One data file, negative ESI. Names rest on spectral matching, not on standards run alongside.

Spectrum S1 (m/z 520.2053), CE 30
strong (>30%): 391.1622 [C18H23N4O6- loss of C5H7NO3] 128.0353 [C5H6NO3-]
medium (5-30%): 520.2029 [C23H30N5O9- precursor] 476.2148 [C22H30N5O7- loss of CO2] 334.1402 [C16H20N3O5- loss of C7H10N2O4] 316.1158 [C12H18N3O7-] 272.1247 [C11H18N3O5-] 203.0829 [C11H11N2O2-] 187.0725 [C7H11N2O4-] 146.0460 [C5H8NO4-] 130.0510 [C5H8NO3-] 110.0247 [C5H4NO2-]
weak (<5%): 273.1248 262.1202 227.1037 169.0624 [C7H9N2O3-] 74.0246
Ion formula C23H30N5O9-; adduct and structure open. Confidence 0.98. Elutes at 189 s.

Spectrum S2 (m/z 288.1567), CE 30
strong (>30%): 288.1565 [C12H22N3O5- precursor] 244.1304 [C10H18N3O4- loss of C2H4O] 200.1406 [C9H18N3O2- loss of C3H4O3] 130.0873 [C6H12NO2- loss of C6H10N2O3]
medium (5-30%): 187.1087 [C8H15N2O3- loss of C4H7NO2] 157.0619 [C6H9N2O3- loss of C6H13NO2] 143.1192 [C7H15N2O- loss of C5H7NO4] 113.0356 [C4H5N2O2- loss of C8H17NO3] 87.0564 [C3H7N2O-]
weak (<5%): 245.1353
Ion C12H22N3O5-, likely [M-H]- of C12H23N3O5; structure open. Confidence 1.00. Elutes at 189 s.
Candidates for C12H23N3O5 [M-H]-, with the chance of each: Thr-Gly-Ile, CCC(C)C(NC(=O)CNC(=O)C(N)C(C)O)C(=O)O 0.07 | Thr-Gly-Leu, CC(C)CC(NC(=O)CNC(=O)C(N)C(C)O)C(=O)O 0.05 | Gly-Thr-Leu, CC(C)CC(NC(=O)C(NC(=O)CN)C(C)O)C(=O)O 0.03 | other 0.85

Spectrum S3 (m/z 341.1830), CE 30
strong (>30%): 341.1835 [C15H25N4O5- precursor] 266.1509 [C13H20N3O3- loss of C2H5NO2] 240.1717 [C12H22N3O2- loss of C3H3NO3] 74.0247 [C2H4NO2-]
medium (5-30%): 297.1937 [C14H25N4O3- loss of CO2] 284.1622 [C13H22N3O4- loss of C2H3NO] 196.0614 [C9H10NO4- loss of C6H15N3O] 187.1089 [C8H15N2O3- loss of C7H10N2O2] 171.0777 [C7H11N2O3- loss of C8H14N2O2] 169.0985 [C8H13N2O2- loss of C7H12N2O3] 153.0671 [C7H9N2O2- loss of C8H16N2O3] 143.1190 [C7H15N2O- loss of C8H10N2O4] 127.0511 [C5H7N2O2-]
weak (<5%): 267.0993 [C12H15N2O5- loss of C3H10N2] 226.1203 [C10H16N3O3- loss of C5H9NO2] 192.1031 152.0714 131.0464 [C4H7N2O3-] 109.0173 96.0091 73.0408 [C2H5N2O-]
Ion formula C15H25N4O5-; adduct and structure open. Confidence 1.00. Elutes at 189 s.

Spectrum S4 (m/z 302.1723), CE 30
strong (>30%): 302.1716 [C13H24N3O5- precursor] 272.1615 [C12H22N3O4- loss of CH2O] 267.0989 258.1462 [C11H20N3O4- loss of C2H4O] 228.1713 [C11H22N3O2- loss of C2H2O3] 214.1567 [C10H20N3O2- loss of C3H4O3] 210.0776 [C10H12NO4- loss of C3H12N2O] 130.0875 [C6H12NO2- loss of C7H12N2O3] 116.0716 [C5H10NO2- loss of C8H14N2O3]
medium (5-30%): 284.1266 226.9509 223.1097 [C11H15N2O3- loss of C2H9NO2] 166.0878 [C9H12NO2- loss of C4H12N2O3] 157.1352 [C8H17N2O- loss of C5H7NO4] 155.0831 [C7H11N2O2- loss of C6H13NO3] 129.1036 [C6H13N2O- loss of C7H11NO4] 127.0512 [C5H7N2O2- loss of C8H17NO3] 109.0171 73.0411 [C2H5N2O-]
weak (<5%): 185.0956 101.0717 [C4H9N2O-] 88.0406 [C3H6NO2-] 74.0248 [C2H4NO2-]
Ion C13H24N3O5-, likely [M-H]- of C13H25N3O5; structure open. Confidence 0.99. Elutes at 190 s.

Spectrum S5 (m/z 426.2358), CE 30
strong (>30%): 426.2377 [C19H32N5O6- precursor] 74.0247 [C2H4NO2-]
medium (5-30%): 382.2514 351.2043 [C17H27N4O4- loss of C2H5NO2] 270.1460 [C12H20N3O4- loss of C7H12N2O2] 226.1560 [C11H20N3O2-] 172.1092 [C7H14N3O2-] 155.0827 [C7H11N2O2-] 130.0873 [C6H12NO2-] 127.0513 [C5H7N2O2-]
weak (<5%): 311.1714 307.2157 258.1843 252.1374 251.1514 [C12H19N4O2- loss of C7H13NO4] 242.1163 240.1365 236.1421 226.9455 226.1834 224.1052 208.1479 199.1090 198.1257 [C9H16N3O2-] 198.0887 [C8H12N3O3-] 186.1263 184.1096 [C8H14N3O2-] 184.0729 [C7H10N3O3-] 173.0942 171.0780 [C7H11N2O3-] 167.0826 [C8H11N2O2-] 167.0463 [C7H7N2O3-] 145.0627 [C5H9N2O3-] 128.0355 [C5H6NO3-] 115.0878 [C5H11N2O-] 114.0561 [C5H8NO2-]
Ion C19H32N5O6-, likely [M-H]- of C19H33N5O6; structure open. Confidence 0.94. Elutes at 190 s.
Candidates for C19H33N5O6 [M-H]-, with the chance of each: CC(C)C(N)C(=O)NCC(=O)N1CCCC1C(=O)NC(C(=O)NCC(=O)O)C(C)C (in silico) 0.10 | CC(C)C(N)C(=O)N1CCCC1C(=O)NCC(=O)NC(C(=O)NCC(=O)O)C(C)C 0.04 | other 0.86

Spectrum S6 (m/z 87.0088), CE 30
strong (>30%): 87.0088 [C3H3O3- precursor]
weak (<5%): 59.0139 [C2H3O2- loss of CO] 43.0190 [C2H3O- loss of CO2] 41.0033 [C2HO- loss of CH2O2]
Ion formula C3H3O3-; adduct and structure open. Possibly formed in the source. Confidence 1.00. Elutes at 190 s.

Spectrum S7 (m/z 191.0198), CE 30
strong (>30%): 111.0088 [C5H3O3- loss of CH4O4] 87.0088 [C3H3O3- loss of C3H4O4]
medium (5-30%): 191.0197 [C6H7O7- precursor] 129.0194 [C5H5O4- loss of CH2O3] 102.9489 85.0295 [C4H5O2- loss of C2H2O5] 57.0345 [C3H5O- loss of C3H2O6]
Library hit: Citric acid; C6H8O7; [M-H]-; O=C(O)CC(O)(CC(=O)O)C(=O)O. Elutes at 191 s.

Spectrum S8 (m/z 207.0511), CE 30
strong (>30%): 164.0720 161.0456 [C6H9O5- loss of CH2O2] 107.0502 73.0294 [C3H5O2- loss of C4H6O5]
medium (5-30%): 163.0401 135.0455 133.0511 [C5H9O4- loss of C2H2O3] 127.0031 [C5H3O4- loss of C2H8O3] 106.0426 101.9410 59.0138 [C2H3O2- loss of C5H8O5] 58.0297
weak (<5%): 147.8547 145.9304 119.0509 89.0242 [C3H5O3- loss of C4H6O4]
Ion formula C7H11O7-; adduct and structure open. Confidence 1.00. Elutes at 191 s.

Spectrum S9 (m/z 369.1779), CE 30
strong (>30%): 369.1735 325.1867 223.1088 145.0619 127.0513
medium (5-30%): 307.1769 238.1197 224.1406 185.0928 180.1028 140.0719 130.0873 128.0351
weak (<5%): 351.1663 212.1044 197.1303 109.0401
Not annotated. Elutes at 192 s.

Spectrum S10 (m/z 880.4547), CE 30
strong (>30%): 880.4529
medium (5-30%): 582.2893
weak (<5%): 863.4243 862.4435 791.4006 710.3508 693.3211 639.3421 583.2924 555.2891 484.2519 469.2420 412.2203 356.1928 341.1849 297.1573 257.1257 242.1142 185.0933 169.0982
Not annotated. Elutes at 192 s.

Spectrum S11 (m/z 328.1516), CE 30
strong (>30%): 298.1409 [C13H20N3O5- loss of CH2O] 284.1258 [C12H18N3O5- loss of C2H4O] 266.1510 [C13H20N3O3- loss of CH2O3] 254.1513 [C12H20N3O3- loss of C2H2O3] 240.1361 [C11H18N3O3- loss of C3H4O3] 223.1088 [C11H15N2O3- loss of C3H7NO3] 167.0462 [C7H7N2O3- loss of C7H15NO3] 104.0353 [C3H6NO3-] 74.0247 [C2H4NO2-]
medium (5-30%): 328.1505 [C14H22N3O6- precursor] 284.1629 241.1197 [C11H17N2O4- loss of C3H5NO2] 236.1400 [C12H18N3O2- loss of C2H4O4] 197.1296 [C10H17N2O2- loss of C4H5NO4] 183.1139 [C9H15N2O2- loss of C5H7NO4] 141.0668 [C6H9N2O2- loss of C8H13NO4] 128.0351 [C5H6NO3-] 127.0514 [C5H7N2O2-] 116.0717 [C5H10NO2-] 114.0564 [C5H8NO2-] 86.0250 [C3H4NO2-]
weak (<5%): 240.1681 226.9421 223.1370 180.1039 [C10H14NO2- loss of C4H8N2O4] 179.1200 153.1033 [C8H13N2O- loss of C6H9NO5] 124.0406 82.0298
Ion C14H22N3O6-, likely [M-H]- of C14H23N3O6; structure open. Confidence 0.99. Elutes at 192 s.

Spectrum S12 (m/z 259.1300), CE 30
strong (>30%): 130.0873 [C6H12NO2- loss of C5H7NO3] 128.0353 [C5H6NO3- loss of C6H13NO2]
medium (5-30%): 259.1302 [C11H19N2O5- precursor] 241.1196 [C11H17N2O4- loss of H2O] 223.1096 [C11H15N2O3- loss of 2 H2O] 197.1293 [C10H17N2O2- loss of CH2O3]
weak (<5%): 187.1094 131.0464
Ion formula C11H19N2O5-; adduct and structure open. Confidence 1.00. Elutes at 193 s.

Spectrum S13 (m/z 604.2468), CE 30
strong (>30%): 484.2414 246.1095 [C9H16N3O5-] 241.1194 [C11H17N2O4-]
medium (5-30%): 586.2363 [C24H36N5O12- loss of H2O] 454.2300 436.2223 [C22H32N2O7-•] 339.1692 339.1192 [C15H19N2O7-] 321.1098 [C15H17N2O6-] 264.0994 [C12H14N3O4-] 242.1155 [C10H16N3O4-] 202.0834 [C7H12N3O4-] 185.0933 [C8H13N2O3-] 184.0728 [C7H10N3O3-] 128.0353 [C5H6NO3-]
weak (<5%): 515.2264 466.2299 442.2314 281.1248 228.0984 209.1292 [C11H17N2O2-] 197.1292 167.0461 [C7H7N2O3-] 127.0513 [C5H7N2O2-]
Ion C24H38N5O13-, likely [M-H]- of C24H39N5O13; structure open. Confidence 0.93. Elutes at 193 s.

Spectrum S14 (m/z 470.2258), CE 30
strong (>30%): 341.1833 [C15H25N4O5- loss of C5H7NO3] 128.0353 [C5H6NO3-]
medium (5-30%): 470.2306 [C20H32N5O8- precursor] 453.2039 435.1873 [C20H27N4O7- loss of H2O + NH3] 426.2386 323.1732 [C15H23N4O4- loss of C5H9NO4] 284.1616 [C13H22N3O4- loss of C7H10N2O4] 256.1299 [C11H18N3O4-] 240.1363 186.1250 [C8H16N3O2-] 185.0922 171.0774 [C7H11N2O3-] 169.0984 [C8H13N2O2-] 146.0461 [C5H8NO4-] 127.0516 [C5H7N2O2-] 114.0557 [C5H8NO2-]
weak (<5%): 227.1044 226.1188 222.1618 [C12H20N3O-] 153.0675 [C7H9N2O2-] 136.0407 114.0197 74.0251 [C2H4NO2-]
Ion formula C20H32N5O8-; adduct and structure open. Confidence 0.99. Elutes at 193 s.

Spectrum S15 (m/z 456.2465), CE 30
strong (>30%): 456.2469 [C20H34N5O7- precursor] 187.0725 [C7H11N2O4-] 115.0877 [C5H11N2O-]
medium (5-30%): 426.1970 286.1769 [C13H24N3O4- loss of C7H10N2O3] 227.1401 [C11H19N2O3-] 225.1248 [C11H17N2O3-] 224.1762 [C12H22N3O-] 173.0927 [C7H13N2O3-] 172.1092 [C7H14N3O2-] 155.0823 [C7H11N2O2-] 152.0716 [C8H10NO2-] 143.0825 [C6H11N2O2-] 130.0625 [C4H8N3O2-] 130.0511 [C5H8NO3-] 74.0247 [C2H4NO2-]
weak (<5%): 412.2541 412.1865 299.2095 268.1655 256.1664 [C12H22N3O3-] 213.1248 186.1252 [C8H16N3O2-] 110.0248 100.0042 96.0092
Ion C20H34N5O7-, likely [M-H]- of C20H35N5O7; structure open. Confidence 0.97. Elutes at 194 s.

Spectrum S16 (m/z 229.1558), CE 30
strong (>30%): 229.1558 [C11H21N2O3- precursor] 185.1660 [C10H21N2O- loss of CO2]
medium (5-30%): 130.0873 [C6H12NO2- loss of C5H9NO]
weak (<5%): 197.1761 189.7927 116.0717 [C5H10NO2- loss of C6H11NO] 115.0877 [C5H11N2O- loss of C6H10O2] 77.0009
Ion C11H21N2O3-, likely [M-H]- of C11H22N2O3; structure open. Confidence 0.99. Elutes at 194 s.
Candidates for C11H22N2O3 [M-H]-, with the chance of each: Valylleucine, CC(C)CC(NC(=O)C(N)C(C)C)C(=O)O 0.24 | ValylIsoleucine, CCC(C)C(NC(=O)C(N)C(C)C)C(=O)O 0.15 | Leucylvaline, CC(C)CC(N)C(=O)NC(C(=O)O)C(C)C 0.03 | other 0.58

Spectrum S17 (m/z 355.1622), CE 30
strong (>30%): 128.0353 [C5H6NO3-]
medium (5-30%): 338.1355 [C15H20N3O6- loss of NH3] 294.1459 [C14H20N3O4- loss of CH3NO2] 239.0672 [C10H11N2O5- loss of C5H12N2O] 238.0834 [C10H12N3O4- loss of C5H11NO2] 227.1401 [C11H19N2O3- loss of C4H4N2O3] 227.1039 [C10H15N2O4- loss of C5H8N2O2] 166.0873 [C9H12NO2- loss of C6H11N3O4] 127.0513 [C5H7N2O2-] 116.0717 [C5H10NO2-]
weak (<5%): 228.1431 195.0774 183.1140 82.0298 [C4H4NO-]
Ion formula C15H23N4O6-; adduct and structure open. Possibly formed in the source. Confidence 0.98. Elutes at 194 s.

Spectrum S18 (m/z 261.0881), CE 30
strong (>30%): 217.0981 [C12H13N2O2- loss of CO2] 200.0717 [C12H10NO2- loss of CH3NO2] 175.0877 [C10H11N2O- loss of C3H2O3] 126.0434 [C5H6N2O2-•] 113.0357 [C4H5N2O2- loss of C9H8O2]
medium (5-30%): 261.0861 [C13H13N2O4- precursor] 244.0612 [C13H10NO4- loss of NH3] 236.7722 199.0881 [C12H11N2O- loss of CH2O3] 174.0565 [C10H8NO2- loss of C3H5NO2] 148.0767 [C9H10NO- loss of C4H3NO3] 147.0451 [C9H7O2- loss of C4H6N2O2] 116.0508 [C8H6N- loss of C5H7NO4] 109.0169 [C5H3NO2-•] 98.0250 [C4H4NO2- loss of C9H9NO2] 88.0402 [C3H6NO2- loss of C10H7NO2] 74.0250 [C2H4NO2- loss of C11H9NO2]
weak (<5%): 236.1490 150.8757 132.0315 95.0247 [C4H3N2O- loss of C9H10O3] 73.0400 [C2H5N2O- loss of C11H8O3]
Ion formula C13H13N2O4-; adduct and structure open. Confidence 0.99. Elutes at 194 s.

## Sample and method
Organism: Lacticaseibacillus casei
Acquired on: Thermo Orbitrap Exploris 120
This injection: dose: 1.5 mM; time: 2 hours; material: bacterial cells; method: negative ion mode, reversed phase; medium: MRS; genotype: evolved strain; treatment: hydrogen peroxide oxidative stress
Data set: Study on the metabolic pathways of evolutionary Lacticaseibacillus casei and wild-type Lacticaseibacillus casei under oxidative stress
